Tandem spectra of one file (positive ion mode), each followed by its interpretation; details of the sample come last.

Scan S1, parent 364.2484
vs (50-100%): 136.0758 [C8H10NO+] / 165.0549 [C9H9O3+ (loss of C12H25NO)]. s (20-50%): 182.0814 [C9H12NO3+ (loss of C12H22O)]. m (5-20%): 123.0442 [C7H7O2+] / 147.0442 [C9H7O2+] / 119.0492 [C8H7O+] / 120.0808. w (0-5%): 95.0856 [C7H11+] / 91.0543 [C7H7+] / 166.0864.
Assignment: Neutral formula C21H33NO4 ([M+H]+); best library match N-Dodecanoyl-L-Tyrosine, SMILES CCCCCCCCCCCC(=O)NC(Cc1ccc(O)cc1)C(=O)O. Branching and double-bond position are not determined by this spectrum. Belongs to Organic acids and derivatives / Carboxylic acids and derivatives. Eluted at 9.7 min.

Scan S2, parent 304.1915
vs (50-100%): 248.1283 [C14H18NO3+ (loss of C4H8)] / 304.1909 [C18H26NO3+ (precursor)] / 202.1228 [C13H16NO+ (loss of C5H10O2)]. s (20-50%): 245.1777 [C16H23NO+•] / 189.1149 [C12H15NO+•]. m (5-20%): 247.1204 [C14H17NO3+•] / 244.1697 [C16H22NO+ (loss of C2H4O2)] / 192.0655 [C10H10NO3+ (loss of C8H16)] / 146.0601 [C9H8NO+ (loss of C9H18O2)] / 188.1070 [C12H14NO+ (loss of C6H12O2)] / 176.1071 [C11H14NO+ (loss of C7H12O2)]. w (0-5%): 91.0543 [C7H7+] / 258.1855 [C17H24NO+ (loss of CH2O2)] / 216.1748 [C15H22N+ (loss of C3H4O3)] / 164.1072 [C10H14NO+ (loss of C8H12O2)] / 190.1228 / 230.1181 / 206.1180 / 232.1698 / 232.0972 / 230.1552 / 174.0912.
Assignment: Ion formula C18H26NO3+; adduct and structure open. Eluted at 9.8 min.

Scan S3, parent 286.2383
vs (50-100%): 86.0964 [C5H12N+]. s (20-50%): 87.0997 / 132.1021 [C6H14NO2+ (loss of C10H18O)] / 133.1054. m (5-20%): 57.0699 [C4H9+] / 71.0854 [C5H11+]. w (0-5%): 58.0651 [C3H8N+] / 81.0698 [C6H9+] / 95.0855 / 96.0888 / 72.0888 / 82.0732.
Assignment: Ion C16H32NO3+, likely [M+H]+ of C16H31NO3; structure open. Likely class: Carboxylic acids and derivatives. Eluted at 9.8 min.
Ranked candidates for C16H31NO3 [M+H]+: Leu-C10:0, CCCCCCCCCC(=O)NC(CC(C)C)C(=O)O (0.30) | something else (0.70)

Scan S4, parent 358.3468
vs (50-100%): 91.0541 [C7H7+]. s (20-50%): 358.3471 [C25H44N+ (precursor)] / 266.2848 [C18H36N+ (loss of C7H8)]. w (0-5%): 130.0499.
Assignment: Ion formula C25H44N+; adduct and structure open. Eluted at 9.8 min.
Ranked candidates: benzyl-[(E)-hexadec-9-enyl]-dimethylazanium, CCCCCCC=CCCCCCCCC[N+](C)(C)Cc1ccccc1 as [M]+ (0.18) | N-benzyloctadec-9-en-1-amine, CCCCCCCCC=CCCCCCCCCNCc1ccccc1 as [M+H]+ (0.14) | benzyl-hexadec-1-enyl-dimethylazanium, CCCCCCCCCCCCCCC=C[N+](C)(C)Cc1ccccc1 as [M]+ (0.07) | something else (0.61)

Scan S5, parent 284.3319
vs (50-100%): 284.3315 [C19H42N+ (precursor)] / 60.0805 [C3H10N+]. s (20-50%): 130.0648. m (5-20%): 57.0697 [C4H9+]. w (0-5%): 71.0851 [C5H11+] / 58.0650 [C3H8N+] / 91.0539 / 132.0806 / 70.0648 / 138.0785 / 69.0695 / 95.0852 / 99.0436 / 81.0698 / 67.0540 / 170.0600.
Assignment: Ion C19H42N+, likely [M]+ of C19H42N; structure open. Likely class: Organonitrogen compounds. Eluted at 9.8 min.
Ranked candidates for C19H42N [M]+: cetrimonium, CCCCCCCCCCCCCCCC[N+](C)(C)C (0.36) | something else (0.64)

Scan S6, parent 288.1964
vs (50-100%): 176.0708 [C10H10NO2+ (loss of C8H16)] / 232.1335 [C14H18NO2+ (loss of C4H8)] / 288.1964 [C18H26NO2+ (precursor)] / 57.0699 [C4H9+]. s (20-50%): 148.0757 [C9H10NO+ (loss of C9H16O)]. m (5-20%): 204.1384 [C13H18NO+ (loss of C5H8O)] / 106.0862 [C4H12NO2+ (loss of C14H14)] / 88.0756 [C4H10NO+]. w (0-5%): 70.0651 [C4H8N+] / 260.2005 / 176.1067.
Assignment: Ion formula C18H26NO2+; adduct and structure open. Eluted at 9.9 min.

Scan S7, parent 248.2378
vs (50-100%): 248.2376 [C17H30N+ (precursor)]. m (5-20%): 93.0571 [C6H7N+•] / 94.0649 [C6H8N+ (loss of C11H22)] / 57.0697 [C4H9+ (loss of C13H21N)] / 106.0649 [C7H8N+ (loss of C10H22)] / 150.0913. w (0-5%): 79.0540 [C6H7+ (loss of C11H23N)] / 107.0852 [C8H11+ (loss of C9H19N)] / 120.0806 [C8H10N+ (loss of C9H20)] / 107.0728 / 133.0648 / 80.0492 / 134.0966.
Assignment: Ion formula C17H30N+; adduct and structure open. Likely class: Pyridines and derivatives. Eluted at 10.0 min.

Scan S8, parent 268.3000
vs (50-100%): 58.0651 [C3H8N+] / 86.0964 [C5H12N+ (loss of C13H26)]. s (20-50%): 268.3011 [C18H38N+ (precursor)]. m (5-20%): 136.0620. w (0-5%): 57.0698 [C4H9+] / 55.0542 / 72.0808 / 91.0543.
Assignment: Ion formula C18H38N+; adduct and structure open. May be an in-source fragment. Eluted at 10.1 min.

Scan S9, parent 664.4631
vs (50-100%): 89.0597 [C4H9O2+] / 133.0861 [C6H13O3+]. s (20-50%): 664.4709 [C34H66NO11+ (precursor)] / 277.2177 [C18H29O2+] / 87.0440 [C4H7O2+]. m (5-20%): 177.1127 [C8H17O4+] / 233.1913 / 103.0390 [C4H7O3+] / 523.4750 / 121.0648 [C8H9O+] / 165.0917 [C10H13O2+] / 117.0911 [C6H13O2+] / 176.1291 [C8H18NO3+] / 131.0703 [C6H11O3+] / 139.0326 / 147.0808 [C10H11O+]. w (0-5%): 647.4385 [C34H63O11+ (loss of NH3)] / 549.4862 / 102.0674 / 321.2430 [C20H33O3+] / 91.0543 / 86.0966 / 191.1080 / 283.1770 / 80.0546 / 220.1548 / 95.0852 / 90.0629.
Assignment: Ion C34H66NO11+, likely [M+NH4]+ of C34H62O11; structure open. Eluted at 10.2 min.
Ranked candidates for C34H62O11 [M+NH4]+: Oxtoxynol-10, CC(C)(C)CC(C)(C)c1ccc(OCCOCCOCCOCCOCCOCCOCCOCCOCCOCCO)cc1 (0.48) | CCCCCCCCc1ccc(OCCOCCOCCOCCOCCOCCOCCOCCOCCOCCO)cc1 (0.10) | something else (0.42)

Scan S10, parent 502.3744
vs (50-100%): 89.0597 / 133.0861 / 121.0649 [C8H9O+]. s (20-50%): 359.2071 [C18H31O7+ (loss of C9H21N)] / 165.0914 [C10H13O2+] / 291.2327 / 247.2063 [C17H27O+] / 71.0856 [C5H11+]. m (5-20%): 485.3478 [C27H49O7+ (loss of NH3)] / 85.1012 [C6H13+] / 209.1178 [C12H17O3+] / 147.0807 [C10H11O+] / 177.1125 / 87.0441 [C4H7O2+] / 271.1549 [C14H23O5+] / 93.0700 [C7H9+]. w (0-5%): 315.1812 [C16H27O6+ (loss of C11H25NO)] / 335.2589 / 149.0963 / 163.1121 / 135.0807 / 191.1070.
Assignment: Ion formula C27H52NO7+; adduct and structure open. Likely class: Benzene and substituted derivatives. Eluted at 10.6 min.

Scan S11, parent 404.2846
vs (50-100%): 166.0533 [C5H12NO3S+]. s (20-50%): 340.2845 [C20H38NO3+ (loss of CH4OS)] / 74.0236 [C2H4NO2+] / 75.0263 [C3H7S+] / 149.0267 [C5H9O3S+]. m (5-20%): 294.2795 [C19H36NO+ (loss of C2H6O3S)] / 102.0549 [C4H8NO2+].
Assignment: Ion C21H42NO4S+, likely [M+H]+ of C21H41NO4S; structure open. Likely class: Carboxylic acids and derivatives. Eluted at 10.6 min.
Ranked candidates for C21H41NO4S [M+H]+: 2-(hexadecanoylamino)-4-methylsulfinylbutanoic acid, CCCCCCCCCCCCCCCC(=O)NC(CCS(C)=O)C(=O)O (in silico) (0.16) | something else (0.84)

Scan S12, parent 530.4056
vs (50-100%): 89.0596 / 131.0704 [C6H11O3+] / 133.0860. s (20-50%): 359.2077 [C18H31O7+ (loss of C11H25N)] / 121.0649 [C8H9O+] / 229.1555 / 291.2334 [C19H31O2+] / 165.0914 [C10H13O2+] / 530.4050 [C29H56NO7+ (precursor)] / 103.0753 [C5H11O2+] / 485.3486 [C27H49O7+ (loss of C2H7N)] / 308.1509. m (5-20%): 177.1126 / 71.0854 [C5H11+] / 87.0440 [C4H7O2+] / 247.2067 [C17H27O+] / 127.0865 / 91.0541 [C7H7+] / 132.0739 / 85.1010 [C6H13+] / 209.1180 [C12H17O3+] / 292.2361 / 147.0805 [C10H11O+] / 73.0284 [C3H5O2+] / 248.2096 / 134.0895 / 155.0815 / 93.0699 [C7H9+].
Assignment: Ion C29H56NO7+, likely [M+NH4]+ of C29H52O7; structure open. Eluted at 10.7 min.

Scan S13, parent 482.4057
vs (50-100%): 89.0597 / 133.0861. s (20-50%): 283.1758 [C12H27O7+ (loss of C13H29N)]. m (5-20%): 71.0856 [C5H11+] / 85.1012 [C6H13+] / 177.1125. w (0-5%): 239.1494 [C10H23O6+] / 195.1230 [C8H19O5+] / 87.0442 / 465.3783 / 117.0911.
Assignment: Ion C25H56NO7+, likely [M+NH4]+ of C25H52O7; structure open. Likely class: Organooxygen compounds. Eluted at 10.9 min.
Ranked candidates for C25H52O7 [M+NH4]+: CCCCCCCCCCCCCOCCOCCOCCOCCOCCOCCO (0.28) | CCCCCCCCCCCC(C)OCCOCCOCCOCCOCCOCCO (in silico) (0.06) | something else (0.66)

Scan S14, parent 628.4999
vs (50-100%): 89.0597 [C4H9O2+] / 133.0860 [C6H13O3+]. s (20-50%): 415.2551 [C18H39O10+]. m (5-20%): 177.1125 [C8H17O4+] / 239.1495 [C10H23O6+] / 87.0441 [C4H7O2+] / 221.1388 [C10H21O5+] / 101.0598 [C5H9O2+]. w (0-5%): 131.0704 [C6H11O3+] / 499.3486 [C24H51O10+ (loss of C8H19N)] / 611.4738 / 95.0856 / 425.3123 / 149.0811 / 327.2022 / 313.1867 / 175.0969.
Assignment: Ion C32H70NO10+, likely [M+NH4]+ of C32H66O10; structure open. Likely class: Organooxygen compounds. Eluted at 11.3 min.
Ranked candidates for C32H66O10 [M+NH4]+: CCCCCCCCCCCCCCOCCOCCOCCOCCOCCOCCOCCOCCOCCO (0.50) | something else (0.50)

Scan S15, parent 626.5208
vs (50-100%): 89.0597. s (20-50%): 133.0861 / 85.1012 [C6H13+]. m (5-20%): 87.0440 [C4H7O2+] / 177.1127 / 117.0910 [C6H13O2+] / 101.0598 [C5H9O2+] / 119.0704 [C5H11O3+] / 229.2170 [C14H29O2+] / 423.3344 / 103.0390 [C4H7O3+] / 497.3708 [C25H53O9+ (loss of C8H19N)]. w (0-5%): 283.1771 / 97.1012 [C7H13+] / 273.2441 / 83.0854 [C6H11+] / 239.1498 / 301.2750 / 185.1902 / 145.0862 / 609.4965 / 99.1167 / 309.3008 / 95.0855 / 213.2222 / 113.1328 / 379.3089 / 111.1169.
Assignment: Ion C33H72NO9+, likely [M+NH4]+ of C33H68O9; structure open. Eluted at 11.9 min.

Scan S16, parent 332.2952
vs (50-100%): 91.0541 [C7H7+]. s (20-50%): 240.2690 [C16H34N+ (loss of C6H4O)]. m (5-20%): 105.0334 [C7H5O+]. w (0-5%): 332.2941 [C22H38NO+ (precursor)] / 136.0757.
Assignment: Ion formula C22H38NO+; adduct and structure open. Eluted at 12.0 min.
Ranked candidates for C22H37NO [M+H]+: 2-phenyl-N-tetradecylacetamide, CCCCCCCCCCCCCCNC(=O)Cc1ccccc1 (0.20) | N-Benzylpentadecanamide, CCCCCCCCCCCCCCC(=O)NCc1ccccc1 (0.05) | N-pentadecylbenzamide, CCCCCCCCCCCCCCCNC(=O)c1ccccc1 (0.04) | something else (0.71)

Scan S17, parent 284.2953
vs (50-100%): 60.0442 [C2H6NO+] / 284.2957 [C18H38NO+ (precursor)]. s (20-50%): 57.0697 [C4H9+]. m (5-20%): 71.0853 [C5H11+]. w (0-5%): 60.0807 / 130.0661 / 74.0599 / 89.0596 / 85.1013 / 88.0751.
Assignment: Ion formula C18H38NO+; adduct and structure open. May be an in-source fragment. Eluted at 12.1 min.

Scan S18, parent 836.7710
vs (50-100%): 563.5057 [C36H67O4+] / 551.5065. s (20-50%): 549.4897 [C35H65O4+] / 577.5211 [C37H69O4+] / 565.5211 [C36H69O4+] / 133.0859 / 89.0596. m (5-20%): 95.0855 [C7H11+] / 109.1011 [C8H13+] / 537.4856 / 97.1007 [C7H13+] / 177.1121 / 124.0872 / 123.1167 [C9H15+]. w (0-5%): 134.0893 / 117.0911 [C6H13O2+] / 251.2364 [C17H31O+] / 694.4484 / 111.1164 [C8H15+] / 768.4944 / 313.2746 [C19H37O3+] / 137.1326 / 121.1014 / 271.2468 / 198.9757 / 90.0630 / 99.0806 / 91.0642.
Assignment: Level 3: TG 49:1 | C52H98O6 | [M+NH4]+. Sum composition; the individual chains are not resolved. Eluted at 12.7 min.

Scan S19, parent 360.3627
vs (50-100%): 360.3624 [C25H46N+ (precursor)]. s (20-50%): 91.0539 [C7H7+]. m (5-20%): 268.2997 [C18H38N+ (loss of C7H8)]. w (0-5%): 70.0649 / 120.0809 / 107.0728.
Assignment: Ion formula C25H46N+; adduct and structure open. Likely class: Benzene and substituted derivatives. Eluted at 13.3 min.

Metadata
Species: Escherichia coli
Acquired on: Orbitrap ID-X
Run details: method: Orbitrap ID-X LC-MS/MS; medium: LB; extract: XAD resin
Title: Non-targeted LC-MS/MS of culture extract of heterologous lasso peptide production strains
